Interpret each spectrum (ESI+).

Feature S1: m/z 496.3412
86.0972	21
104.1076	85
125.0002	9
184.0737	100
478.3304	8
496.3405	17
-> Peaks explained: 184.0737 C5H15NO4P+, 104.1076 C5H14NO+. Lipid: LPC 16:0 (C24H50NO7P, [M+H]+). The spectrum gives chain length, not branching or attachment site. Observed at 5.7 min.

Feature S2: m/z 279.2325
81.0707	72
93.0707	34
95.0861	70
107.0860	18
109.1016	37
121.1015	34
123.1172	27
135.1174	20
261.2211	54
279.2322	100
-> Fragments: 95.0861 C7H11+, 81.0707 C6H9+. The ion is C18H31O2+. Likely class: Fatty Acyls. Observed at 5.0 min.

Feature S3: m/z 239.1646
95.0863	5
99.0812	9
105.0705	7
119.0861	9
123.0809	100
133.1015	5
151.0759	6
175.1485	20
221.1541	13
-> The ion is C14H23O3+. Observed at 5.3 min.

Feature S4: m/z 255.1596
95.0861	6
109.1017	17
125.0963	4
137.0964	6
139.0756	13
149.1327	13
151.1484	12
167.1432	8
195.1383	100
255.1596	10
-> The ion is C14H23O4+. Observed at 4.8 min.

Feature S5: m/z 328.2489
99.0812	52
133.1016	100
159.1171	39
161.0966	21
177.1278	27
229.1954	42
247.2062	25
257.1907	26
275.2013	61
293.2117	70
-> C18H34NO4+; most likely C18H30O4 as [M+NH4]+. No structure assigned. Observed at 5.4 min.

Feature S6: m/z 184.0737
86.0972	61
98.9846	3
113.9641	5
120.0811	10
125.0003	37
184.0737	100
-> [M]+ of C5H15NO4P: Phosphocholine, C[N+](C)(C)CCOP(=O)([O-])O. Observed at 1.1 min.
Ranked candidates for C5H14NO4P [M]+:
  Phosphocholine, C[N+](C)(C)CCOP(=O)([O-])O: 93%
  not listed: 7%

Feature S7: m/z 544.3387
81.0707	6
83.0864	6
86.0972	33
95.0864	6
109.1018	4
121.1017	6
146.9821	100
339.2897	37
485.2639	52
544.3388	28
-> C26H52NNaO7P+; most likely C26H52NO7P as [M+Na]+. No structure assigned. Likely class: Glycerophospholipids. Observed at 5.8 min.

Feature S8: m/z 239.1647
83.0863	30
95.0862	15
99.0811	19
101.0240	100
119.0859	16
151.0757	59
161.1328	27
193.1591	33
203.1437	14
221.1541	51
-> The ion is C14H23O3+. Observed at 4.7 min.

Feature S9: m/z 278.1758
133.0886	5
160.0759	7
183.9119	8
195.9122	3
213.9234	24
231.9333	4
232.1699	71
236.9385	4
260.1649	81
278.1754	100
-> The ion is C16H24NO3+. Observed at 3.1 min.
Ranked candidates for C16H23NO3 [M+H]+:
  Lycojapodine A, CC1CC2CC(=O)OC3(C1)N1CCCC(=O)C23CCC1: 8%
  CC1CC(=O)N2CCCC3=C(CCC2)C(O)(CC3=O)C1: 6%
  CC1CC23C4=CC1CN2CCCC3C(O)CC4C(=O)O: 5%
  not listed: 81%

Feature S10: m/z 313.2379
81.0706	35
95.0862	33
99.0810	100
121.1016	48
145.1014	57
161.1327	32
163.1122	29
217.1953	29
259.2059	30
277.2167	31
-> The ion is C18H33O4+. Observed at 5.5 min.

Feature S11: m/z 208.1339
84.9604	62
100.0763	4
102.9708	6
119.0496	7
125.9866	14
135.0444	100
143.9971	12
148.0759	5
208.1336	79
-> The ion is C12H18NO2+. Likely class: Benzene and substituted derivatives. Observed at 3.6 min.

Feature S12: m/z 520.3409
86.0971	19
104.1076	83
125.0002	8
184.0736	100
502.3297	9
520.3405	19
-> Fragment formulas: 184.0736 C5H15NO4P+, 125.0002 C2H6O4P+, 104.1076 C5H14NO+, 86.0971 C5H12N+. LPC 18:2, C26H50NO7P, [M+H]+; lysophosphatidylcholine by its class-specific fragments. Observed at 5.5 min.

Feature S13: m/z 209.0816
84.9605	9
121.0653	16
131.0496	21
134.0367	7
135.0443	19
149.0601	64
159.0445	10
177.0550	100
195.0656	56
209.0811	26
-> Assigned ions: 195.0656 C10H11O4+, 177.0550 C10H9O3+, 149.0601 C9H9O2+, 131.0496 C9H7O+. The ion is C11H13O4+. Observed at 2.8 min.

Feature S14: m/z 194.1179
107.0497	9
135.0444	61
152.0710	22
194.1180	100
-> The ion is C11H16NO2+. Observed at 1.1 min.
Ranked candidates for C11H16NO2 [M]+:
  (4-carboxyphenyl)methyl-trimethylazanium, C[N+](C)(C)Cc1ccc(C(=O)O)cc1: 15%
  C[N+](C)(C)CC(=O)c1ccc(O)cc1 (in silico): 7%
  not listed: 78%

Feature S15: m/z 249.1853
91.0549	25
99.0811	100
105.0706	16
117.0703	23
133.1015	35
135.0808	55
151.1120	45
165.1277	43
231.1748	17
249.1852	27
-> Main product ions: 151.1120 C10H15O+, 135.0808 C9H11O+, 99.0811 C6H11O+. The ion is C16H25O2+. Observed at 4.7 min.

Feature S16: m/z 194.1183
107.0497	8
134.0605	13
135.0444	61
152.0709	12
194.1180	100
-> The ion is C11H16NO2+. Observed at 2.8 min.
Ranked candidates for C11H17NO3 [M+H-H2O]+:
  isoproterenol, CC(C)NCC(O)c1ccc(O)c(O)c1: 29%
  not listed: 71%

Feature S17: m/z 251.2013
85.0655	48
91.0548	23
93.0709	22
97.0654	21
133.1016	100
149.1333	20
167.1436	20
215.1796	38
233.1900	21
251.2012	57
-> The ion is C16H27O2+. Observed at 5.1 min.

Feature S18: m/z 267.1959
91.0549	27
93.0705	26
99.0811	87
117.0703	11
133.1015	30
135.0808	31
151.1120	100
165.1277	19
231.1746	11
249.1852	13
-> Fragment formulas: 151.1120 C10H15O+, 135.0808 C9H11O+, 133.1015 C10H13+, 99.0811 C6H11O+, 93.0705 C7H9+, 91.0549 C7H7+. The ion is C16H27O3+. Observed at 4.7 min.

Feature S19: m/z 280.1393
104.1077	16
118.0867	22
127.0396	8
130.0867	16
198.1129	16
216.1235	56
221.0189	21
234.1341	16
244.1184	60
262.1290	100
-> Level 3: related to the [M+H]+ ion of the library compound, CC(C)CC(NC(C=O)C(O)C(O)C(O)CO)C(=O)O, with -CH2 (-14.0157 Da). That gives C11H21NO7 ([M+H]+). The scaffold is a hypothesis. Observed at 0.8 min.

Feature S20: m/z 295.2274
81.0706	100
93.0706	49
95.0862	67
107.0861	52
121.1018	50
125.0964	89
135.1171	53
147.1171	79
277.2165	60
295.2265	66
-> The ion is C18H31O3+. Observed at 5.0 min.

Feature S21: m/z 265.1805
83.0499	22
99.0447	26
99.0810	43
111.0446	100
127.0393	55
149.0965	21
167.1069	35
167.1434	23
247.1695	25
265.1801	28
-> The ion is C16H25O3+. Observed at 5.1 min.

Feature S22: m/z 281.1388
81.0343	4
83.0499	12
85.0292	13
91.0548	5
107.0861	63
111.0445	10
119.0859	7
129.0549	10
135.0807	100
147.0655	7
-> Main product ions: 135.0807 C9H11O+, 107.0861 C8H11+. The ion is C15H21O5+. Observed at 5.3 min.
Ranked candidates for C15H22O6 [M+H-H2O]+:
  Cc1ccc(C2OC(CO)C(O)C(C(O)CO)O2)cc1C: 9%
  Cc1ccc(C2OCC(O)C(C(O)C(O)CO)O2)c(C)c1: 5%
  not listed: 86%

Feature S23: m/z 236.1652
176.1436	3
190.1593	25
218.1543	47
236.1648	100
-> Main product ions: 218.1543 C14H20NO+, 190.1593 C13H20N+, 176.1436 C12H18N+. C14H22NO2+; most likely C14H21NO2 as [M+H]+. No structure assigned. Likely class: Pyridines and derivatives. Observed at 2.9 min.

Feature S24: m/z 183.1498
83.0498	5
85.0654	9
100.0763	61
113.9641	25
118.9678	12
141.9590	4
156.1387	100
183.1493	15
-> Peaks explained: 156.1387 C9H18NO+, 100.0763 C5H10NO+, 85.0654 C5H9O+, 83.0498 C5H7O+. C10H19N2O+; most likely C10H18N2O as [M+H]+. No structure assigned. Observed at 4.0 min.

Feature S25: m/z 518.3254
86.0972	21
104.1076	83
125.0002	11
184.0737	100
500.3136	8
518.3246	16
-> LPC 18:3, C26H48NO7P, [M+H]+; lysophosphatidylcholine by its class-specific fragments. Observed at 5.2 min.

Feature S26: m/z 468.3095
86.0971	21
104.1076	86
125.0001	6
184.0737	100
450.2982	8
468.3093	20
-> Lipid: LPC 14:0 (C22H46NO7P, [M+H]+). Observed at 5.1 min.

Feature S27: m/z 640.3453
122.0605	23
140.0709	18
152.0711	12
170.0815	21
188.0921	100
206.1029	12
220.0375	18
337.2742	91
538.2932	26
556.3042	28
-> C29H55NO12P+; most likely C29H54NO12P as [M+H]+. No structure assigned. Observed at 5.3 min.
Ranked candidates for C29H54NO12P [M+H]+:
  CCCCCC=CCC=CCCCCCCCC(=O)OCC(O)COP(=O)(O)OCCNCC1(O)OCC(O)C(O)C1O: 39%
  CCCCCC=CCC=CCCCCCCCC(=O)OC(CO)COP(=O)(O)OCCNCC1(O)OCC(O)C(O)C1O: 27%
  Hexosyl LPE 18:2, CCCCCC=CCC=CCCCCCCCC(=O)OC(CO)COP(=O)(O)OCCNC1OC(CO)C(O)C(O)C1O: 6%
  not listed: 28%

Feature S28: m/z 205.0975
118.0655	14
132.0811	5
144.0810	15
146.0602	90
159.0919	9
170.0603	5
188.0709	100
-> [M+H]+, C11H12N2O2, NC(Cc1c[nH]c2ccccc12)C(=O)O, Tryptophan [level 2] Ambiguous: O=C(O)CNCc1c[nH]c2ccccc12 fits too. Observed at 2.1 min.

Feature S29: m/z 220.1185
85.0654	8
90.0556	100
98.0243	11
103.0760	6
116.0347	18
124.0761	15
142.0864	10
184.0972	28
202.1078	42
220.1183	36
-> [M+H]+ of pantothenic acid (C9H17NO5); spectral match. CC(C)(CO)C(O)C(=O)NCCC(=O)O. Observed at 1.4 min.

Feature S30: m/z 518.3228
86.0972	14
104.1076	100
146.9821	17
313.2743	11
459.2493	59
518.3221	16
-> C24H50NO7P, seen as [M+Na]+: LPC 16:0. Compound class: lysophosphatidylcholine. Observed at 5.7 min.

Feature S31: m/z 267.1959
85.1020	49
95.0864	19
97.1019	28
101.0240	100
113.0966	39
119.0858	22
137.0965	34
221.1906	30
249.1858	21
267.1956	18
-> The ion is C16H27O3+. Observed at 5.3 min.

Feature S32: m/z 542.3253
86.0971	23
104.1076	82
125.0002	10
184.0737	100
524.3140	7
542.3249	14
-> Fragment formulas: 184.0737 C5H15NO4P+, 104.1076 C5H14NO+. Lipid: LPC 20:5 (C28H48NO7P, [M+H]+). Observed at 5.2 min.

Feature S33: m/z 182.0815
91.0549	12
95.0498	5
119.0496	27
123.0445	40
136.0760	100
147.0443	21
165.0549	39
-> Putatively Tyrosine (C9H11NO3, [M+H]+): NC(Cc1ccc(O)cc1)C(=O)O. Class: Organic acids and derivatives > Carboxylic acids and derivatives. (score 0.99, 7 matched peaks). Observed at 0.8 min.

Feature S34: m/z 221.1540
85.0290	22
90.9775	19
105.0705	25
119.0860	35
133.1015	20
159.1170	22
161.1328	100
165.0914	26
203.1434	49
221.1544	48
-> Peaks explained: 203.1434 C14H19O+, 161.1328 C12H17+, 119.0860 C9H11+. The ion is C14H21O2+. Observed at 4.7 min.

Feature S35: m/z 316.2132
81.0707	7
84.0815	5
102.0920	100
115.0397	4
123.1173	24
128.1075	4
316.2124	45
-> Assigned ions: 123.1173 C9H15+, 102.0920 C5H12NO+, 81.0707 C6H9+. C16H30NO5+; most likely C16H29NO5 as [M+H]+. No structure assigned. Likely class: Fatty Acyls. Observed at 2.6 min.
Ranked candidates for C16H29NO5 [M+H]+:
  COC(=O)CCC(=O)OCCN1C(C)(C)CC(O)CC1(C)C: 11%
  CC1(C)CC(OC(=O)CCCC(=O)O)CC(C)(C)N1CCO (in silico): 3%
  COC(=O)CCC(=O)OC1CC(C)(C)N(CCO)C(C)(C)C1 (in silico): 3%
  not listed: 83%

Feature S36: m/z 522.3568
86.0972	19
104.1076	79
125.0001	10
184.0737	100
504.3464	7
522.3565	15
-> Main product ions: 504.3464 C26H51NO6P+, 184.0737 C5H15NO4P+, 125.0001 C2H6O4P+, 104.1076 C5H14NO+, 86.0972 C5H12N+. LPC 18:1, C26H52NO7P, [M+H]+; lysophosphatidylcholine by its class-specific fragments. Observed at 5.9 min.

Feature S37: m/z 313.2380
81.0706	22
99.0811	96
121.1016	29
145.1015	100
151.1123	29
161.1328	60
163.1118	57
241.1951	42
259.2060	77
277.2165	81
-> The ion is C18H33O4+. Observed at 5.2 min.

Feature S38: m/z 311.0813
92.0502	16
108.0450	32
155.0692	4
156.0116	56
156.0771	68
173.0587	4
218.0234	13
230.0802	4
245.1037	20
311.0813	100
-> [M+H]+, C12H14N4O4S, COc1cc(NS(=O)(=O)c2ccc(N)cc2)nc(OC)n1, Sulfadimethoxine [level 2]. Observed at 4.0 min.

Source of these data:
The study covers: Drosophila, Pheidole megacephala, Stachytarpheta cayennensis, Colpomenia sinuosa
MS platform: Q Exactive
Latitude and longitude as deposited: 21.63 N, 158.05 W
Material: insect
Extract: methanol-water (4:1)
Method: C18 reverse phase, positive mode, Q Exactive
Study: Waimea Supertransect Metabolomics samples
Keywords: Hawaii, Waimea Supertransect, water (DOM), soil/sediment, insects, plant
